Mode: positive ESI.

Scan(spectrum="F1", selected_ion_mz=472.1817, charge="1+", peak_mz=[116.0708,120.0809,128.0706,129.1023,130.0502,130.0864,147.1129,155.0815,166.0864,178.0865,225.1236,226.0714,244.0972,244.1292,245.1134,264.1234,274.0928,292.1028,292.1183,310.1288,311.1327,428.2617], RelativeIntensity=[109,190,215,145,110,135,152,100,379,119,270,154,251,127,229,356,150,406,790,999,120,189], label=["C5H10NO2+","","C6H10NO2+","","C5H8NO3+","C6H12NO2+","","","C9H12NO2+","C10H12NO2+","","C10H12NO5+","C14H14NO3+","","","C14H18NO4+","C11H16NO7+","C11H18NO8+","C15H18NO5+","C15H20NO6+","",""])
Annotation: Ion formula C21H30NO11+; adduct and structure open. Another ion of the same compound would help confirm this. Eluted at 0.6 min.

Scan(spectrum="F2", selected_ion_mz=487.1823, charge="1+", peak_mz=[110.0714,111.0553,116.0707,129.1024,132.1020,197.1288,243.1345,265.1450,266.1292,267.1325,283.1558,310.1193,327.1456,355.1412,373.1513,379.1767,397.1884,423.1663,441.1776,442.1797,469.1723,487.1830], RelativeIntensity=[41,59,51,78,32,39,48,33,284,35,58,36,217,42,257,144,31,97,395,74,93,999], label=["C5H8N3+","C5H7N2O+","C5H10NO2+","C6H13N2O+","C6H14NO2+","C10H17N2O2+","C11H19N2O4+","C16H17N4+","C16H16N3O+","","C16H19N4O+","C17H16N3O3+","C17H19N4O3+","C18H19N4O4+","C18H21N4O5+","","C21H25N4O4+ (C2H2O4 lost)","C22H23N4O5+ (CH2O2 + H2O lost)","C22H25N4O6+ (CH2O2 lost)","","C23H25N4O7+ (H2O lost)","C23H27N4O8+ precursor"])
Annotation: Ion C23H27N4O8+, likely [M+H]+ of C23H26N4O8; structure open. Likely class: Carboxylic acids and derivatives. Eluted at 2.2 min.

Scan(spectrum="F3", selected_ion_mz=406.1353, charge="1+", peak_mz=[102.0551,130.0500,139.0391,158.0813,159.0654,167.0339,178.0864,186.0762,188.0707,204.0869,205.0976,206.0812,222.0764,224.0920,250.0712,252.0868,259.0817,268.0818,342.1191,344.1336,370.1136,388.1241], RelativeIntensity=[769,999,291,275,262,231,136,673,746,805,175,197,644,299,750,313,206,341,189,203,240,269], label=["C4H8NO2+","C5H8NO3+","C7H7O3+","C7H12NO3+","C7H11O4+","C8H7O4+","C10H12NO2+","C8H12NO4+","C11H10NO2+","C8H14NO5+","","C11H12NO3+","C11H12NO4+","C11H14NO4+","","C12H14NO5+","C11H15O7+","C12H14NO6+","C15H20NO8+ (CH2O2 + H2O lost)","C15H22NO8+ (CH2O3 lost)","C16H20NO9+ (2 H2O lost)","C16H22NO10+ (H2O lost)"])
Annotation: Ion C16H24NO11+, likely [M+H]+ of C16H23NO11; structure open. Likely class: Carboxylic acids and derivatives. Eluted at 1.0 min.

Scan(spectrum="F4", selected_ion_mz=348.1292, charge="1+", peak_mz=[103.0391,139.0391,146.0813,166.0865,167.0341,174.0399,192.0656,194.0814,210.0763,212.0919,228.0870,238.0713,256.0818,259.0816,266.0661,270.0973,284.0768,284.1129,286.1290,302.0875,312.1081,330.1188], RelativeIntensity=[141,234,266,460,174,260,246,193,999,239,293,429,425,149,263,139,480,260,255,380,264,713], label=["C4H7O3+","C7H7O3+","C6H12NO3+","C9H12NO2+","C8H7O4+","C6H8NO5+","","C10H12NO3+","C10H12NO4+","C10H14NO4+","C10H14NO5+","C11H12NO5+","C11H14NO6+ (C3H8O3 lost)","C11H15O7+ (C3H7NO2 lost)","C12H12NO6+ (C2H10O3 lost)","C12H16NO6+ (C2H6O3 lost)","C12H14NO7+ (C2H8O2 lost)","C13H18NO6+ (CH2O2 + H2O lost)","C13H20NO6+ (CH2O3 lost)","C12H16NO8+ (C2H6O lost)","C14H18NO7+ (2 H2O lost)","C14H20NO8+ (H2O lost)"])
Annotation: Ion formula C14H22NO9+; adduct and structure open. Eluted at 1.0 min.

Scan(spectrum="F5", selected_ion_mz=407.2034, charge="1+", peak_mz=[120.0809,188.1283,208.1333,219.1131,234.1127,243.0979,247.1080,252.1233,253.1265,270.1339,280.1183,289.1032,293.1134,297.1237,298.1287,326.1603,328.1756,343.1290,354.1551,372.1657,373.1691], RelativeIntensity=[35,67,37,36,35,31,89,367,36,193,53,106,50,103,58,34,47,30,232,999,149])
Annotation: No annotation. Eluted at 2.6 min.

Scan(spectrum="F6", selected_ion_mz=315.1180, charge="1+", peak_mz=[114.0551,124.0394,128.0707,130.0863,148.1121,190.0863,207.1129,233.0923,251.1028,252.1064,253.1184,279.0977,297.1083,298.1552], RelativeIntensity=[80,36,34,340,116,47,36,198,999,77,60,180,322,45], label=["C5H8NO2+","","","C6H12NO2+","C10H14N+","C11H12NO2+","","C12H13N2O3+ (CH6O4 lost)","C12H15N2O4+ (CH2O2 + H2O lost)","","C12H17N2O4+ (CH2O3 lost)","C13H15N2O5+ (2 H2O lost)","C13H17N2O6+ (H2O lost)",""])
Annotation: Ion formula C13H19N2O7+; adduct and structure open. Eluted at 0.7 min.

Scan(spectrum="F7", selected_ion_mz=603.3720, charge="1+", peak_mz=[100.0394,127.0867,129.1024,168.1022,183.1131,185.1287,201.1235,219.1344,229.1189,267.1341,285.1443,301.1392,303.2395,319.2342,385.2450,386.2481,419.2505,420.2543,472.2185,503.3559,504.3576,603.3721], RelativeIntensity=[47,49,74,75,80,200,398,239,52,200,85,94,266,74,466,73,424,48,49,451,80,999], label=["C4H6NO2+","C6H11N2O+","C6H13N2O+","C9H14NO2+","C9H15N2O2+","C9H17N2O2+","C9H17N2O3+","C9H19N2O4+","","C13H19N2O4+","C13H21N2O5+","C13H21N2O6+","C14H31N4O3+","C14H31N4O4+","","","C18H35N4O7+","","C20H32N4O9+•","C23H47N6O6+","","C27H51N6O9+ precursor"])
Annotation: Ion C27H51N6O9+, likely [M+H]+ of C27H50N6O9; structure open. Eluted at 2.2 min.
Candidates for C27H50N6O9 [M+H]+, with the chance of each: NCCCCCNC(=O)CCC(=O)N(O)CCCCCNC(=O)CCC(=O)N(O)CCCCCNC(=O)CCC(=O)O (in silico), p=12% | none of these, p=88%

Scan(spectrum="F8", selected_ion_mz=428.2027, charge="1+", peak_mz=[116.0707,129.1024,130.0865,169.1338,197.1288,240.1349,251.1025,267.1343,272.1606,285.1448,286.0928,286.1480,295.1292,299.1240,313.1399,331.1505,337.1390,364.1871,382.1979,383.1458,383.2015,428.2033], RelativeIntensity=[46,180,50,82,62,40,49,137,102,430,43,43,197,59,142,67,47,132,335,75,41,999], label=["C5H10NO2+","C6H13N2O+","C6H12NO2+","C9H17N2O+","C10H17N2O2+","C11H18N3O3+","C12H15N2O4+","C13H19N2O4+","C12H22N3O4+","C13H21N2O5+","C12H16NO7+","","C14H19N2O5+","C13H19N2O6+","C14H21N2O6+","C14H23N2O7+ (C5H7NO lost)","C16H21N2O6+ (C3H9NO2 lost)","C18H26N3O5+ (CH2O2 + H2O lost)","C18H28N3O6+ (CH2O2 lost)","C17H23N2O8+ (C2H7N lost)","","C19H30N3O8+ precursor"])
Annotation: Tentative composition C19H30N3O8+. Eluted at 1.4 min.

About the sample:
Organism or sample type: Streptomyces sp. BK329
Mass spectrometer: Q Exactive
Study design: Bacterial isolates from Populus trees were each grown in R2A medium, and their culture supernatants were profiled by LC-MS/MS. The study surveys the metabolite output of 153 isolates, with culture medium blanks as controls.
Medium: R2A
Material: culture supernatant
Method: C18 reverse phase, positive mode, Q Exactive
Extract: methanol-water (1:1)
Strain: Streptomyces sp. BK329
Data set: Populus trees 153 microbial isolates
Tags: Populus tree, Plant-microbiome
